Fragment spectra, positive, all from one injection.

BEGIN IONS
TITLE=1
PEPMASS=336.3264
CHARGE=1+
97.0657 5 C6H9O+
97.1037 13
99.0831 4
121.1024 8
123.1165 8 C9H15+
128.1077 7 C7H14NO+
135.1162 4 C10H15+
151.1429 4
163.1551 4
184.1726 9
191.1767 5
198.1848 5 C12H24NO+
207.2149 4
238.2212 4
241.2348 5
245.2332 5
254.2472 11 C16H32NO+
301.2914 13
302.2927 4
319.3003 65 C22H39O+
320.3076 9
336.3257 100 C22H42NO+ precursor
END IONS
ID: Composition C22H42NO+; not identified further. tR 8.0 min.

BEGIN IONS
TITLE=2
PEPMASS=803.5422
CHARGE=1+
99.0808 4
115.0719 4
115.1104 7 C7H15O+
117.0889 15
157.1221 3
173.1529 15 C10H21O2+
231.1954 6 C13H27O3+
233.1762 6 C12H25O4+
234.1852 3
249.2073 4 C13H29O4+
289.2449 4
290.2412 5
298.7331 4
301.1468 11
301.2155 5
349.2711 3
371.2419 5
387.2654 4
413.2646 100
414.2669 39
415.2690 11
801.5492 4
END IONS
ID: Composition C48H76NaO8+; not identified further. Likely class: Steroids and steroid derivatives. tR 8.5 min.

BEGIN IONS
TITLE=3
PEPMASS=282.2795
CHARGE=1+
95.0860 3 C7H11+
97.0655 2 C6H9O+
97.1018 4 C7H13+
100.0756 2 C5H10NO+
109.1011 2 C8H13+
111.1174 2 C8H15+
114.0916 2 C6H12NO+
121.0999 2 C9H13+
128.1073 2 C7H14NO+
135.1176 2 C10H15+
142.1244 1
149.1317 2 C11H17+
163.1484 2
219.2099 1 C16H27+
226.2186 1
237.2227 2 C16H29O+
243.2337 2
247.2424 8 C18H31+
248.2447 1
265.2531 11 C18H33O+
266.2578 1
282.2790 100 C18H36NO+ precursor
END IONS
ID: Composition C18H36NO+; not identified further. Likely class: Fatty Acyls. tR 7.2 min.

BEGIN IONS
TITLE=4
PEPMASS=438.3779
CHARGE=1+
89.0610 2
109.1015 3
113.1330 3
127.1516 4
133.0853 15
142.9392 3
177.1128 7
221.1292 2
236.2019 2
239.1504 21
261.1046 3
263.1394 2
271.2699 2
275.2001 2
279.2320 3
315.2903 3
377.2534 2
377.3237 10 C21H45O5+
421.3519 100 C23H49O6+
422.3526 25
423.3597 4
438.3746 13 C23H52NO6+ precursor
END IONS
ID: C23H52NO6+; most likely C23H48O6 as [M+NH4]+. No structure assigned. Likely class: Organooxygen compounds. tR 7.1 min.
Ranked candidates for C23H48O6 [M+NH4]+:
- 2-[2-[2-[2-(2-tridecoxyethoxy)ethoxy]ethoxy]ethoxy]ethanol, CCCCCCCCCCCCCOCCOCCOCCOCCOCCO (0.37)
- CCCCCCCCCCC(C)COCCOCCOCCOCCOCCO (in silico) (0.03)
- something else (0.60)

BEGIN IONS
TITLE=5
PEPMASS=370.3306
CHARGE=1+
88.0761 6 C4H10NO+
106.0863 53 C4H12NO2+
107.0882 1
309.2779 8 C20H37O2+
310.2857 3
352.3242 5
353.3235 2
370.3314 100 C22H44NO3+ precursor
END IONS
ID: Level 3: C22H43NO3 | [M+H]+ | FA 18:1 amide of diethanolamine or isomer. Compound class: N-acyl amide. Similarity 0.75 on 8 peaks. tR 6.8 min.

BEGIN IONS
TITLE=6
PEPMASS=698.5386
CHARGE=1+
133.0856 4
177.1161 6
311.2934 100 C20H39O2+
312.2947 19
429.2804 3
617.4543 10
618.4597 3
681.5150 10 C36H73O11+
698.5382 31 C36H76NO11+ precursor
END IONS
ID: C36H76NO11+; most likely C36H72O11 as [M+NH4]+. No structure assigned. tR 8.2 min.
Ranked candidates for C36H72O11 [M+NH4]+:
- CCCCCCCCCCCCCCCCCC(=O)OCCOCCOCCOCCOCCOCCOCCOCCOCCO (0.49)
- something else (0.51)

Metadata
Organism or sample type: Homo sapiens
MS platform: maXis
Study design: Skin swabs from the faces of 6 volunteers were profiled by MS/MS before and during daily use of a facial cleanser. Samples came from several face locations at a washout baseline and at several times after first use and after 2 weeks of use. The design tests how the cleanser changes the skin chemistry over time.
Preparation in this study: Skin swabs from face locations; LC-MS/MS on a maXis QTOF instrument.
Sample metadata: treatment: Colgate facial cleanser; time: day 14, 84 hours after use; material: facial skin swab
Title: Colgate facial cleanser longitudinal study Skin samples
Tags: Facial cleanser, skin, temporal
